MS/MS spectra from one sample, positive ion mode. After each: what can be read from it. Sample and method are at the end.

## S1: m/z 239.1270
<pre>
59.0531[10.5]
77.0415[10.7]
105.0339[56.7] [C7H5O+]
163.0753[100.0] [C10H11O2+ loss of C3H8O2]
239.1295[31.5] [precursor]
</pre>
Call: Ion C13H19O4+, likely [M+H]+ of C13H18O4; structure open. Likely class: Benzene and substituted derivatives. Confidence 0.98. tR 30 s.
Possible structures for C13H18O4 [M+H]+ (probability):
1-(2-hydroxypropoxy)propan-2-yl benzoate, CC(O)COCC(C)OC(=O)c1ccccc1 30%
3-(3-hydroxypropoxy)propyl benzoate, O=C(OCCCOCCCO)c1ccccc1 12%
2-(2-hydroxypropoxy)propyl benzoate, CC(O)COC(C)COC(=O)c1ccccc1 6%
1-(1-hydroxypropan-2-yloxy)propan-2-yl benzoate, CC(CO)OCC(C)OC(=O)c1ccccc1 6%
2-(1-hydroxypropan-2-yloxy)propyl benzoate, CC(CO)OC(C)COC(=O)c1ccccc1 3%
other 43%

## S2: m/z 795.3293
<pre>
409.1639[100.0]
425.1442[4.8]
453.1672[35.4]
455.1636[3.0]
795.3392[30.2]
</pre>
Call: Ion formula C44H52NaO12+; adduct and structure open. Confidence 0.96. tR 32 s.
Possible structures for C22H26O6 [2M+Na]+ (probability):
eudesmin, COc1ccc(C2OCC3C(c4ccc(OC)c(OC)c4)OCC23)cc1OC 10%
(+)Gomisin-M2, COc1cc2c(c(OC)c1OC)-c1c(cc3c(c1O)OCO3)CC(C)C(C)C2 4%
Schisanhenol B, COc1cc2c(c(O)c1OC)-c1c(cc3c(c1OC)OCO3)CC(C)C(C)C2 3%
other 83%

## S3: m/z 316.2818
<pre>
57.0740[3.7]
69.0711[3.2]
71.0889[2.1]
83.0879[3.7]
97.1031[2.4]
107.0867[2.7]
109.1019[2.4]
111.1180[3.3]
123.1177[3.2]
135.1181[2.1]
141.1273[3.5]
147.1134[2.0]
149.1333[3.1]
151.1096[3.0]
165.1295[3.6]
175.1516[2.4]
179.1451[3.3]
189.1661[2.1]
245.2278[8.4] [C18H29+ loss of H9NO3]
253.2494[5.5]
263.2368[10.6] [C18H31O+ loss of 2 H2O + NH3]
281.2487[100.0] [C18H33O2+ loss of H2O + NH3]
298.2747[3.3]
299.2174[3.5]
299.2597[37.2] [C18H35O3+ loss of NH3]
</pre>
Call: Ion C18H38NO3+, likely [M+NH4]+ of C18H34O3; structure open. Likely class: Fatty Acyls. Confidence 0.98. tR 56 s.
Possible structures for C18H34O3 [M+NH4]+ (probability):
10-Oxooctadecanoic acid, CCCCCCCCC(=O)CCCCCCCCC(=O)O 19%
FA 18:1+1O, CCCCCCCCC1OC1CCCCCCCC(=O)O 13%
9-Oxooctadecanoic acid, CCCCCCCCCC(=O)CCCCCCCC(=O)O 10%
8-oxo-octadecanoic acid, CCCCCCCCCCC(=O)CCCCCCC(=O)O 3%
12-Oxooctadecanoic acid, CCCCCCC(=O)CCCCCCCCCCC(=O)O 3%
other 52%

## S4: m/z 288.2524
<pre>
55.0605[3.4]
81.0710[3.6] [C6H9+]
88.1121[6.1]
95.0935[3.1]
97.1030[2.8]
102.0533[3.4]
109.1014[5.6] [C8H13+]
119.0894[3.5]
123.1182[6.4] [C9H15+]
131.0903[3.8]
151.1442[5.6]
159.1181[5.1]
161.1333[10.1]
165.1271[3.1]
169.1255[4.3]
201.1152[4.0]
205.0990[2.9]
211.0928[4.7]
212.2372[11.2] [C14H30N+ loss of C2H4O3]
217.1976[13.8]
225.2175[5.6]
227.2002[2.8] [C14H27O2+ loss of C2H7NO]
230.2484[24.6] [C14H32NO+ loss of C2H2O2]
235.2069[20.1] [C16H27O+ loss of 2 H2O + NH3]
239.2017[11.5] [C15H27O2+ loss of CH7NO]
253.1721[4.3]
253.2157[32.3] [C16H29O2+ loss of H2O + NH3]
253.2577[3.2]
270.2259[2.6]
270.2461[13.5]
271.1269[5.3]
271.1638[5.3]
271.1940[2.9]
271.2291[17.0] [C16H31O3+ loss of NH3]
271.2507[5.4]
288.2542[100.0] [precursor]
</pre>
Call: Ion formula C16H34NO3+; adduct and structure open. Confidence 0.98. tR 69 s.

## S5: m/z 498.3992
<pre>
85.1011[1.4]
88.1137[1.9]
89.0613[3.4]
102.1316[0.7]
133.0842[10.4]
177.1099[5.9]
184.0738[4.0]
185.0648[4.0] [C5H13O7+]
221.1395[1.1]
239.1529[7.4]
283.1769[2.5] [C12H27O7+]
313.2718[3.3]
327.2001[34.7] [C14H31O8+]
372.9618[1.4]
372.9755[2.1]
378.2451[2.1]
399.2450[0.7]
438.1964[7.5]
463.1150[0.8]
481.3754[24.1] [C25H53O8+ loss of NH3]
496.8011[0.8]
498.4037[100.0] [precursor]
</pre>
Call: Ion formula C25H56NO8+; adduct and structure open. Likely class: Organooxygen compounds. Confidence 0.98. tR 80 s.

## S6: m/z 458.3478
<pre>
71.0860[1.9]
89.0623[2.6]
121.0642[2.8] [C8H9O+]
133.0885[2.6]
161.1312[3.6]
165.0923[2.1]
209.1172[1.6]
227.1223[2.5]
291.2307[5.7]
315.1793[21.3] [C16H27O6+]
399.2393[3.4]
423.3566[2.3]
441.3188[55.8] [C25H45O6+ loss of NH3]
458.3491[100.0] [precursor]
</pre>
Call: Ion C25H48NO6+, likely [M+NH4]+ of C25H44O6; structure open. Likely class: Benzene and substituted derivatives. Confidence 0.98. tR 85 s.
Possible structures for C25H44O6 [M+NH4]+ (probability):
CCCCCCC(C)(C)c1ccc(OCCOCCOCCOCCOCCO)cc1 50%
CCCCCCCCCc1ccc(OCCOCCOCCOCCOCCO)cc1 6%
CCC(C)CCC(CC)c1ccc(OCCOCCOCCOCCOCCO)cc1 4%
CCCCCC(C)(CC)c1ccc(OCCOCCOCCOCCOCCO)cc1 4%
other 36%

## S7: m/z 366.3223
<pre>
57.0703[3.2]
88.0762[2.9]
88.1126[34.1]
89.0598[12.9]
102.0844[2.1]
113.0553[4.5]
133.0861[20.2]
182.1214[4.2]
195.1243[45.4] [C8H19O5+]
223.1068[3.1]
223.1158[11.7]
279.0942[36.9]
282.1963[15.8]
348.2562[3.9]
349.2063[5.9]
349.2674[13.7]
349.2955[100.0] [C19H41O5+ loss of NH3]
366.3183[13.7] [precursor]
</pre>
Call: Ion formula C19H44NO5+; adduct and structure open. Likely class: Organooxygen compounds. Confidence 0.94. tR 87 s.

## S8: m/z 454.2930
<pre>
100.1094[7.5]
100.1217[1.9]
313.2717[80.2] [C19H37O3+]
403.0398[7.5]
436.2586[2.0]
436.2837[15.7] [C21H43NO6P+ loss of H2O]
454.2876[100.0]
</pre>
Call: LPE 16:0, C21H44NO7P, [M+H]+; lysophosphatidylethanolamine by its class-specific fragments. tR 95 s.

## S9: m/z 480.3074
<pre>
104.1072[2.8]
124.9942[6.7]
184.0705[2.5]
240.0993[3.6]
283.1796[3.1]
308.2957[18.7] [C20H38NO+]
339.2683[3.4]
339.2892[100.0] [C21H39O3+]
439.3284[3.9]
462.2770[11.9]
462.3135[8.0]
480.3069[74.9] [precursor]
</pre>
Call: Lipid: LPE 18:1 (C23H46NO7P, [M+H]+). tR 108 s.

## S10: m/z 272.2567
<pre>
70.0710[2.0]
86.0648[3.5]
100.0776[4.7]
109.1022[2.2]
121.1010[2.1]
135.1174[2.1]
167.1365[2.1]
219.2135[8.3]
237.1930[2.4]
237.2226[5.1] [C16H29O+ loss of H2O + NH3]
254.2478[100.0] [C16H32NO+ loss of H2O]
255.2318[18.0] [C16H31O2+ loss of NH3]
272.2593[69.8] [precursor]
</pre>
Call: Ion formula probably C16H34NO2+. Confidence 0.80. tR 110 s.

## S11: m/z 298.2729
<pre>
59.0649[1.4]
67.0544[1.5] [C5H7+]
83.0860[1.1] [C6H11+]
84.0782[1.1]
89.0607[1.7]
93.0674[1.7]
95.0859[4.4] [C7H11+]
97.0648[0.6]
119.0863[3.9] [C9H11+]
121.1019[4.0] [C9H13+]
133.1025[0.7]
135.1161[0.7]
143.1210[0.7]
147.1129[4.4]
155.0474[2.3]
161.1251[0.8]
165.1232[2.3]
175.1496[4.4]
179.1408[7.3]
183.1326[0.8]
193.1581[2.5]
196.9106[11.8]
239.1421[0.9]
245.2261[12.7] [C18H29+ loss of 2 H2O + NH3]
263.1647[1.0]
263.1979[2.0]
263.2369[16.9] [C18H31O+ loss of H2O + NH3]
281.2001[5.1]
281.2488[18.8] [C18H33O2+ loss of NH3]
298.2756[100.0] [precursor]
</pre>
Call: Ion formula C18H36NO2+; adduct and structure open. Confidence 0.95. tR 110 s.

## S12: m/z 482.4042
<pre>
89.0608[8.3]
133.0857[13.7]
177.1113[7.3]
195.1224[1.9]
239.1480[2.3]
283.1749[66.3] [C12H27O7+]
465.3785[20.6] [C25H53O7+ loss of NH3]
482.4052[100.0] [precursor]
</pre>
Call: Ion C25H56NO7+, likely [M+NH4]+ of C25H52O7; structure open. Likely class: Organooxygen compounds. Confidence 0.94. tR 118 s.
Possible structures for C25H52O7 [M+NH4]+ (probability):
CCCCCCCCCCCCCOCCOCCOCCOCCOCCOCCO 22%
CCCCCCCCCCCC(C)OCCOCCOCCOCCOCCOCCO (in silico) 10%
other 68%

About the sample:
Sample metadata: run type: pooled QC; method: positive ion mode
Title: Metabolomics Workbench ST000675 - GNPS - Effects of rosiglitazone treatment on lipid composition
Tags: Metabolomics Workbench, ST000675, MS analysis
